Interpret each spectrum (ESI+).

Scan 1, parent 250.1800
91.0546:5[C7H7+ loss of C8H17NO2] 99.0445:2 119.0858:100[C9H11+ loss of C6H13NO2] 130.0864:6[C6H12NO2+ loss of C9H12] 132.1019:2 190.0856:4 204.1013:5 204.1368:3 232.0614:2 232.0969:8 232.1321:7 232.1679:2 250.1804:44[C15H24NO2+ precursor]
Assignment: Composition C15H24NO2+; not identified further. Estimated probability 1.00. RT = 281 s

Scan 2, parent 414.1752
99.0446:22[C5H7O2+] 103.0394:16[C4H7O3+] 199.1121:16[C14H15O+] 227.1073:16[C15H15O2+ loss of C4H13NO7] 229.1224:16[C15H17O2+ loss of C4H11NO7] 241.1221:19[C16H17O2+ loss of C3H11NO7] 243.1386:20[C16H19O2+ loss of C3H9NO7] 259.1321:16 269.1175:21[C17H17O3+ loss of C2H11NO6] 273.1129:19[C16H17O4+ loss of C3H11NO5] 287.1284:37[C17H19O4+ loss of C2H9NO5] 291.1236:18[C16H19O5+ loss of C3H9NO4] 297.1124:18[C18H17O4+ loss of CH11NO5] 297.1488:20 305.1389:24[C17H21O5+ loss of C2H7NO4] 315.1231:46[C18H19O5+ loss of CH9NO4] 315.1594:36 319.1174:17[C17H19O6+ loss of C2H9NO3] 333.1335:65[C18H21O6+ loss of CH7NO3] 333.1702:23 343.1178:25[C19H19O6+ loss of H9NO3] 343.1548:28 351.1441:41[C18H23O7+ loss of CH5NO2] 361.1282:60[C19H21O7+ loss of 2 H2O + NH3] 361.1653:44 379.1386:100[C19H23O8+ loss of H2O + NH3] 379.1768:34 397.1467:43
Assignment: Ion C19H28NO9+, likely [M+NH4]+ of C19H24O9; structure open. Estimated probability 0.95. RT = 278 s

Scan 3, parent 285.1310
81.0705:5[C6H9+] 93.0703:5[C7H9+ loss of C5H13NaO6] 95.0496:5[C6H7O+ loss of C6H15NaO5] 95.0861:4[C7H11+ loss of C5H11NaO6] 99.0446:4[C5H7O2+ loss of C7H15NaO4] 105.0703:6[C8H9+ loss of C4H13NaO6] 107.0860:6[C8H11+ loss of C4H11NaO6] 109.0649:5[C7H9O+ loss of C5H13NaO5] 119.0857:8[C9H11+ loss of C3H11NaO6] 123.0806:6[C8H11O+ loss of C4H11NaO5] 133.1013:8[C10H13+ loss of C2H9NaO6] 135.0805:5[C9H11O+ loss of C3H11NaO5] 147.0803:5[C10H11O+ loss of C2H11NaO5] 161.0961:8[C11H13O+ loss of CH9NaO5] 165.0910:6[C10H13O2+ loss of C2H9NaO4] 175.1116:8 179.1065:7[C11H15O2+ loss of CH7NaO4] 193.0860:4[C11H13O3+ loss of CH9NaO3] 193.1225:6[C12H17O2+ loss of H5NaO4] 203.1066:10 207.1011:6[C12H15O3+ loss of H7NaO3] 213.1096:33[C9H18NaO4+ loss of C3H4O2] 221.1168:14 239.1279:5 249.1122:9 249.1487:5 267.1229:8 285.1309:100[C12H22NaO6+ precursor]
Assignment: Ion C12H22NaO6+, likely [M+Na]+ of C12H22O6; structure open. Another ion of the same compound would help confirm this. Estimated probability 0.92. RT = 280 s

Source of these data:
Source given for the study: environmental samples
Instrument: Q Exactive
Sample metadata: method: C18 reverse phase, Q Exactive; material: seawater dissolved organic matter; extract: solid phase extraction (PPL), methanol elution; setting: nearshore; depth (m): 11
Study: DOM samples from Aruba 2019
Accession: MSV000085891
